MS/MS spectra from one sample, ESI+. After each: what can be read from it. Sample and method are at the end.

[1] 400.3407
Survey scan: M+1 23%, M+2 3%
{60.0809 89 "C3H10N+"; 85.0290 999 "C4H5O2+"; 239.2407 35; 341.2558 63; 341.2947 43}
Interpretation: The ion is C23H46NO4+. Observed at 162 s.

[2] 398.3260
{60.0818 134 "C3H10N+"; 85.0289 999 "C4H5O2+"; 144.0946 67; 149.1309 67 "C11H17+"; 182.0209 201; 198.0471 134; 198.0649 67; 237.2102 67; 237.2362 67; 257.1493 67; 339.2386 134; 339.2541 67 "C20H35O4+ loss of C3H9N"; 357.0746 67; 398.3243 336 "C23H44NO4+ (precursor)"}
Interpretation: Lipid: CAR 16:1 (C23H43NO4, [M+H]+). Observed at 159 s.

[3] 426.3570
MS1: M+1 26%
{60.0775 65; 85.0276 999 "C4H5O2+"; 95.0811 33; 109.1022 49 "C8H13+"; 144.1014 49 "C7H14NO2+"; 149.1326 33; 241.1372 33; 247.2439 33; 265.2524 49 "C18H33O+"; 269.1666 33; 269.1850 33; 283.1864 49; 297.2157 33; 367.2660 65; 367.2903 65}
Interpretation: The ion is C25H48NO4+. Observed at 163 s.

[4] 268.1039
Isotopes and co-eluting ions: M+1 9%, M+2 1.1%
{136.0611 999 "C5H6N5+"}
Interpretation: The ion is C10H14N5O4+. Observed at 162 s.
Structure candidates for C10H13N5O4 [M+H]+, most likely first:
0.09 2-(hydroxymethyl)-5-(2-imino-1H-purin-9-yl)oxolane-3,4-diol, N=c1nc2c(c[nH]1)ncn2C1OC(CO)C(O)C1O
0.06 Adenosine, Nc1ncnc2c1ncn2C1OC(CO)C(O)C1O
0.85 not listed

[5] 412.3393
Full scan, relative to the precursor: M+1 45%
{60.0830 250; 85.0276 999 "C4H5O2+"; 144.0981 250}
Interpretation: The ion is C24H46NO4+. Observed at 161 s.

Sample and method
Sample origin: Homo sapiens
MS platform: ABI Sciex 6600 TripleTOF
Strain: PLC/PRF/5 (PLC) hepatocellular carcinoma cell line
Genotype: circLARP2 knockout
Material: Cultured cells
This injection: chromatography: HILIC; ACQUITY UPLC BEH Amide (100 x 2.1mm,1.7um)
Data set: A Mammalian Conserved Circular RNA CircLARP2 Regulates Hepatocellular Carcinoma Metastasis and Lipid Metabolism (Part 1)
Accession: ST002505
